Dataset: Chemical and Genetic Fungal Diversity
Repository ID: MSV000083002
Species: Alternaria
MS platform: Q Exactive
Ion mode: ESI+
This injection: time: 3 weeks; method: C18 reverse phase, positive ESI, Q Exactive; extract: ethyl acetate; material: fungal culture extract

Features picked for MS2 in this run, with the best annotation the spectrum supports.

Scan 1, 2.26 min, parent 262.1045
221.078 999 C10H14NaO4+ (C2H3N lost)
177.091 86 C11H13O2+ (CH4NNaO2 lost)
205.085 77 C12H13O3+ (H4NNaO lost)
222.081 61
216.017 51
217.085 40
181.083 30
151.073 28
219.065 26
233.080 25
243.065 22
81.070 22
187.075 22
ID: Composition C12H17NNaO4+; not identified further. Another ion of the same compound would help confirm this.

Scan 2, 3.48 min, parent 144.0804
144.080 999 C10H10N+ precursor
117.070 349 C9H9+ (HCN lost)
122.019 168
121.966 84
115.054 66 C9H7+ (CH3N lost)
91.054 17 C7H7+ (C3H3N lost)
100.112 14
71.049 14
97.101 13
81.070 12
79.054 12
62.929 12
98.060 11
97.064 11
125.059 11
116.062 11
105.070 10
84.959 9
55.054 9
83.085 9
83.012 8
85.064 8
125.096 8
83.049 8
97.028 8
ID: Composition C10H10N+; not identified further.

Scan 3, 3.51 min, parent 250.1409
250.141 999 C12H21NNaO3+ precursor
192.099 487 C9H15NNaO2+ (C3H6O lost)
123.080 127 C8H11O+ (C4H10NNaO2 lost)
202.107 116
143.094 105
109.101 95 C8H13+ (C4H8NNaO3 lost)
233.153 79
81.070 73 C6H9+ (C6H12NNaO3 lost)
210.148 68 C12H20NO2+ (HNaO lost)
95.085 57 C7H11+ (C5H10NNaO3 lost)
145.049 51
123.117 49 C9H15+ (C3H6NNaO3 lost)
191.070 48
84.081 46 C5H10N+ (C7H11NaO3 lost)
139.039 46 C7H7O3+ (C5H14NNa lost)
69.070 46 C5H9+ (C7H12NNaO3 lost)
208.103 46
107.085 45 C8H11+ (C4H10NNaO3 lost)
99.044 43 C5H7O2+ (C7H14NNaO lost)
232.096 42
145.101 42 C11H13+ (CH8NNaO3 lost)
135.080 40 C9H11O+ (C3H10NNaO2 lost)
159.065 40
111.080 39 C7H11O+ (C5H10NNaO2 lost)
231.138 38
181.049 37
93.070 37 C7H9+ (C5H12NNaO3 lost)
216.123 36
109.065 35 C7H9O+ (C5H12NNaO2 lost)
168.138 33 C10H18NO+ (C2H3NaO2 lost)
58.065 32 C3H8N+ (C9H13NaO3 lost)
121.065 32 C8H9O+ (C4H12NNaO2 lost)
105.070 30 C8H9+ (C4H12NNaO3 lost)
163.111 27 C11H15O+ (CH6NNaO2 lost)
107.049 27 C7H7O+ (C5H14NNaO2 lost)
67.054 27 C5H7+ (C7H14NNaO3 lost)
ID: Composition C12H21NNaO3+; not identified further. Another ion of the same compound would help confirm this.

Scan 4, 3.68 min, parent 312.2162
249.148 999 C15H21O3+ (C2H9NO lost)
267.158 525 C15H23O4+ (C2H7N lost)
231.137 521 C15H19O2+ (C2H11NO2 lost)
133.101 366 C10H13+ (C7H17NO4 lost)
221.153 272 C14H21O2+ (C3H9NO2 lost)
203.143 256 C14H19O+ (C3H11NO3 lost)
151.073 232
131.085 130 C10H11+ (C7H19NO4 lost)
275.200 94
250.151 94
161.096 93 C11H13O+ (C6H17NO3 lost)
95.085 90 C7H11+
293.211 88
81.070 86 C6H9+
312.217 82 C17H30NO4+ precursor
256.083 82
93.070 66 C7H9+
109.101 61 C8H13+
145.101 60 C11H13+ (C6H17NO4 lost)
121.101 55 C9H13+ (C8H17NO4 lost)
71.049 55 C4H7O+
107.085 51 C8H11+
294.212 51
268.162 49
67.054 48 C5H7+
232.142 47
74.096 46
91.054 44 C7H7+
105.069 43 C8H9+
251.046 43
151.111 41 C10H15O+ (C7H15NO3 lost)
295.037 40
111.080 39
197.064 39
85.065 38
185.132 37
ID: Composition C17H30NO4+; not identified further.

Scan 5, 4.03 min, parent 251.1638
107.085 999 C8H11+ (C7H12O3 lost)
233.153 299 C15H21O2+ (H2O lost)
195.101 248
95.085 220 C7H11+ (C8H12O3 lost)
251.164 188 C15H23O3+ precursor
69.033 185 C4H5O+ (C11H18O2 lost)
187.148 166 C14H19+ (CH2O2 + H2O lost)
205.158 162 C14H21O+ (CH2O2 lost)
215.143 126 C15H19O+ (2 H2O lost)
81.070 121 C6H9+ (C9H14O3 lost)
135.080 119 C9H11O+ (C6H12O2 lost)
109.065 110 C7H9O+ (C8H14O2 lost)
123.080 104 C8H11O+ (C7H12O2 lost)
125.096 97 C8H13O+ (C7H10O2 lost)
97.101 90 C7H13+ (C8H10O3 lost)
133.101 89 C10H13+ (C5H10O3 lost)
153.091 86 C9H13O2+ (C6H10O lost)
93.070 82 C7H9+ (C8H14O3 lost)
105.070 71 C8H9+ (C7H14O3 lost)
145.101 70 C11H13+ (C4H10O3 lost)
79.054 68 C6H7+ (C9H16O3 lost)
109.101 66 C8H13+ (C7H10O3 lost)
83.049 57 C5H7O+ (C10H16O2 lost)
159.116 55 C12H15+ (C3H8O3 lost)
131.085 54 C10H11+ (C5H12O3 lost)
119.085 53 C9H11+ (C6H12O3 lost)
135.117 51 C10H15+ (C5H8O3 lost)
95.049 50 C6H7O+ (C9H16O2 lost)
147.117 47 C11H15+ (C4H8O3 lost)
107.049 46
55.054 44 C4H7+ (C11H16O3 lost)
127.075 44
121.101 42 C9H13+ (C6H10O3 lost)
187.112 40 C13H15O+ (C2H8O2 lost)
69.070 39
163.111 36 C11H15O+ (C4H8O2 lost)
ID: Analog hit: Rupestonic acid | C=C(C(=O)O)C1CCC(C)C2CC(=O)C(C)=C2C1 | [M+H]+ | delta +2.0157 | +H2. Ion C15H23O3+, neutral C15H22O3. The link is tentative.

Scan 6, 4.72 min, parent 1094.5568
99.080 999 C6H11O+
359.205 489 C18H31O7+
243.122 345 C12H19O5+
127.039 282 C6H7O3+
341.195 222 C18H29O6+
97.028 95 C5H5O2+
183.101 78 C10H15O3+
109.028 76 C6H5O2+
225.112 59 C12H17O4+
360.209 48
81.033 37
261.133 29
100.084 29
145.049 28
85.028 23
ID: C48H88NO26+; most likely C24H42O13 as [2M+NH4]+. No structure assigned. Likely class: Saccharolipids. Another ion of the same compound would help confirm this.

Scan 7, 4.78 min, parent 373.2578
97.028 999 C5H5O2+
95.085 730 C7H11+
109.101 619 C8H13+
81.070 608 C6H9+
177.088 496
123.117 414 C9H15+
121.101 397 C9H13+
67.054 344 C5H7+
135.117 332 C10H15+
115.039 302 C5H7O3+
327.156 271
107.085 262 C8H11+
69.070 258 C5H9+
97.101 246 C7H13+
83.085 238 C6H11+
93.070 207 C7H9+
149.132 196 C11H17+
119.085 183 C9H11+
69.033 177 C4H5O+
207.098 173
301.215 160 C20H29O2+ (H8O4 lost)
133.101 155 C10H13+
147.117 154 C11H15+
184.097 150
205.195 137 C15H25+ (C5H12O6 lost)
217.195 136
319.226 133 C20H31O3+ (3 H2O lost)
356.279 133
105.070 130 C8H9+
85.028 121 C4H5O2+
137.132 118 C10H17+
131.086 114 C10H11+
161.133 113 C12H17+
111.117 111 C8H15+
79.054 110 C6H7+
145.101 109 C11H13+
ID: C20H37O6+; most likely C20H36O6 as [M+H]+. No structure assigned.

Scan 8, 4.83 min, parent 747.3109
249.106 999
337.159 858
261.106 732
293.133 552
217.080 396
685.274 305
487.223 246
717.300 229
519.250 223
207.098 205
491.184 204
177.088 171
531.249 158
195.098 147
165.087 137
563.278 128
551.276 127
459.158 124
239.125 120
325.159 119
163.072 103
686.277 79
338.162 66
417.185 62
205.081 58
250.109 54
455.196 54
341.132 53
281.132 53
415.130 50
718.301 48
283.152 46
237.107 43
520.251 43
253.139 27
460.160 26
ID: Unassigned.

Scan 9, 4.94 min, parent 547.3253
385.272 999 C25H37O3+ (C6H10O5 lost)
367.262 418 C25H35O2+ (C6H12O6 lost)
95.085 223 C7H11+
81.070 181 C6H9+
107.085 171 C8H11+
349.252 164 C25H33O+ (C6H14O7 lost)
109.101 160 C8H13+
135.116 159 C10H15+
85.028 150 C4H5O2+
147.116 145 C11H15+
121.101 143 C9H13+
386.277 130
149.132 112 C11H17+
133.101 108 C10H13+
119.085 106 C9H11+
201.163 104 C15H21+
159.117 96 C12H15+
215.178 94 C16H23+
123.116 91 C9H15+
93.070 90 C7H9+
151.074 88 C9H11O2+
161.132 86 C12H17+
231.138 85 C15H19O2+
203.179 85 C15H23+
425.265 84
163.148 82 C12H19+
67.054 77 C5H7+
145.101 70 C11H13+
165.089 69
109.028 65 C6H5O2+
163.073 64
173.132 62 C13H17+
105.070 61 C8H9+
85.065 61 C5H9O+
333.174 60
529.345 60
ID: Composition C31H47O8+; not identified further.

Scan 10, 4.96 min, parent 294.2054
203.143 999 C14H19O+ (C3H9NO2 lost)
249.148 810 C15H21O3+ (C2H7N lost)
231.137 726 C15H19O2+ (C2H9NO lost)
93.070 714 C7H9+
95.085 531 C7H11+ (C10H17NO3 lost)
277.216 466
81.070 378 C6H9+
258.084 376
109.101 310 C8H13+ (C9H15NO3 lost)
121.101 279 C9H13+ (C8H15NO3 lost)
151.111 258 C10H15O+ (C7H13NO2 lost)
107.085 254 C8H11+ (C9H17NO3 lost)
185.132 239 C14H17+ (C3H11NO3 lost)
133.101 225 C10H13+ (C7H15NO3 lost)
111.080 221 C7H11O+ (C10H17NO2 lost)
99.080 213 C6H11O+ (C11H17NO2 lost)
109.065 212 C7H9O+ (C10H19NO2 lost)
275.200 211
67.054 189 C5H7+
105.070 187 C8H9+ (C9H19NO3 lost)
135.117 184 C10H15+ (C7H13NO3 lost)
147.116 183 C11H15+ (C6H13NO3 lost)
71.085 173 C5H11+
145.101 173 C11H13+ (C6H15NO3 lost)
95.049 172 C6H7O+ (C11H21NO2 lost)
119.085 164 C9H11+ (C8H17NO3 lost)
123.080 160 C8H11O+ (C9H17NO2 lost)
121.065 147 C8H9O+ (C9H19NO2 lost)
69.070 144 C5H9+
83.085 144 C6H11+
149.096 142 C10H13O+ (C7H15NO2 lost)
165.127 134 C11H17O+ (C6H11NO2 lost)
83.049 130 C5H7O+
163.111 123 C11H15O+ (C6H13NO2 lost)
161.132 122 C12H17+ (C5H11NO3 lost)
79.054 118 C6H7+
ID: Composition C17H28NO3+; not identified further.
Candidates for C17H24O3 [M+NH4]+, with the chance of each: shogaol, CCCCCC=CC(=O)CCc1ccc(O)c(OC)c1: 0.12; 13-Keto-8(14)-Podocarpen-18-oic acid, CC1(C(=O)O)CCCC2(C)C3CCC(=O)C=C3CCC12: 0.03; other: 0.85

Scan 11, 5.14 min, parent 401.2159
99.080 999 C6H11O+
71.085 887
127.039 677 C6H7O3+
109.028 208 C6H5O2+
103.039 187
169.049 129 C8H9O4+
81.033 123
285.133 82 C14H21O6+ (C6H12O2 lost)
100.084 39
128.042 27
72.089 24
99.044 23 C5H7O2+
ID: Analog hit: Acyl-sugar G3:18:0(6,7,5) | CCC(C)CCC(=O)OC1C(CO)OC(OC(=O)CC(C)C)C(O)C1OC(=O)CCC(C)C | [M+H-H2O]+ | delta -56.0626 | -C4H8. Ion formula C20H33O8+. The scaffold is a hypothesis.

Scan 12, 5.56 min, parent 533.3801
533.380 999 C30H54NaO6+ precursor
347.255 114 C20H36NaO3+ (C10H18O3 lost)
515.368 26 C30H52NaO5+ (H2O lost)
348.257 13
361.234 12 C20H34NaO4+ (C10H20O2 lost)
113.060 10 C6H9O2+
345.179 8
209.114 7 C10H18NaO3+
411.289 7
515.299 7
95.049 7 C6H7O+
ID: C30H54NaO6+; most likely C30H54O6 as [M+Na]+. No structure assigned. Likely class: Prenol lipids.

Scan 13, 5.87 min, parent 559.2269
365.097 999 C16H17N2O8+ (C12H18O2 lost)
218.044 237 C11H8NO4+
330.060 227 C16H12NO7+
347.086 204 C16H15N2O7+
236.055 154 C11H10NO5+
219.028 147 C11H7O5+
319.092 133 C15H15N2O6+
366.101 79
301.081 76 C15H13N2O5+
302.064 70
348.067 62
286.071 44 C15H12NO5+
130.050 42 C5H8NO3+
284.055 32
256.060 27
258.076 21
240.065 21
273.087 20
ID: Composition C28H35N2O10+; not identified further.

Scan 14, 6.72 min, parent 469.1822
393.166 999 C22H26NaO5+ (C2H4O3 lost)
261.036 611 C11H10NaO6+
217.119 364 C12H18NaO2+
167.079 281
217.047 272 C10H10NaO4+
429.299 227
177.054 213 C10H9O3+
349.176 201 C21H26NaO3+ (C3H4O5 lost)
437.156 178 C23H26NaO7+ (CH4O lost)
243.026 161 C11H8NaO5+
455.166 128 C23H28NaO8+ (CH2 lost)
411.177 104 C22H28NaO6+ (C2H2O2 lost)
149.059 94 C9H9O2+
394.170 90
325.212 72
258.147 71
207.065 61 C11H11O4+
97.065 61 C6H9O+
235.059 50 C12H11O5+
69.070 48 C5H9+
269.190 45 C19H25O+ (C5H5NaO7 lost)
95.085 39
262.040 38
81.070 36
93.070 35
119.085 34
199.037 21
121.101 21
284.052 21
107.086 21
302.062 20
ID: C24H30NaO8+; most likely C24H30O8 as [M+Na]+. No structure assigned.

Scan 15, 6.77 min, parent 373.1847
85.065 999 C5H9O+
113.059 893 C6H9O2+
99.080 289 C6H11O+
71.085 220 C5H11+
127.039 197 C6H7O3+
119.085 95 C9H11+
243.123 56 C12H19O5+ (C6H10O3 lost)
95.085 47 C7H11+
81.034 46 C5H5O+
109.028 46 C6H5O2+
81.070 45 C6H9+
135.080 43 C9H11O+
97.028 41 C5H5O2+
71.049 41 C4H7O+
69.070 39
69.033 36
97.101 36
114.063 33
83.085 30
163.075 29
57.070 27
97.065 26
107.085 26
351.184 25
123.117 25
86.068 24
303.103 24
131.070 23
ID: Composition C18H29O8+; not identified further.

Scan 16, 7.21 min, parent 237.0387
237.039 999 C11H9O6+ precursor
219.028 763 C11H7O5+ (H2O lost)
179.033 494 C9H7O4+ (C2H2O2 lost)
209.044 226 C10H9O5+ (CO lost)
191.033 162 C10H7O4+ (CH2O2 lost)
196.096 114
163.038 98 C9H7O3+ (C2H2O3 lost)
187.002 86
207.028 72 C10H7O5+ (CH2O lost)
161.023 72 C9H5O3+ (C2H4O3 lost)
189.018 62
133.028 53 C8H5O2+ (C3H4O4 lost)
220.032 51
205.013 34
225.038 31
181.049 28
177.018 27
180.037 26
135.044 19
197.081 18
159.008 16
ID: Composition C11H9O6+; not identified further.

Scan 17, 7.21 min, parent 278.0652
278.065 999 C13H12NO6+ precursor
237.039 520 C11H9O6+ (C2H3N lost)
219.028 402 C11H7O5+ (C2H5NO lost)
179.033 132 C9H7O4+ (C4H5NO2 lost)
209.044 81 C10H9O5+ (C3H3NO lost)
149.023 48 C8H5O3+ (C5H7NO3 lost)
191.033 45 C10H7O4+ (C3H5NO2 lost)
81.070 39
95.085 38
238.042 33
109.101 29
261.221 27
220.031 26
140.034 24 C6H6NO3+ (C7H6O3 lost)
260.055 22 C13H10NO5+ (H2O lost)
67.054 22 C5H7+
163.039 20
207.028 19
123.117 19
187.002 18
243.211 18
163.147 16
189.018 16
181.049 13
135.117 13
231.065 13
259.059 13
121.101 13
161.023 12
225.039 12
107.085 12
236.173 11
93.070 11
149.132 10
ID: Tentative composition C13H12NO6+.

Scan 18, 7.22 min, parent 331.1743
71.049 999 C4H7O+
99.080 970 C6H11O+
71.085 754 C5H11+
127.039 480 C6H7O3+
85.028 252 C4H5O2+
97.028 204 C5H5O2+
109.028 204 C6H5O2+
81.033 183 C5H5O+
69.033 133 C4H5O+
155.070 104 C8H11O3+ (C8H16O4 lost)
215.091 103 C10H15O5+ (C6H12O2 lost)
295.204 92
313.215 89
109.101 60 C8H13+
99.044 59 C5H7O2+
243.122 54 C12H19O5+ (C4H8O2 lost)
211.148 43
141.054 41 C7H9O3+ (C9H18O4 lost)
239.143 40
95.049 39
123.044 39
145.049 39
107.085 37
100.084 35
95.085 35
135.117 35
223.148 31
277.194 30
313.163 30
53.002 29
81.070 29
187.112 28
303.120 28
257.153 27
133.101 27
91.054 26
ID: Composition C16H27O7+; not identified further.
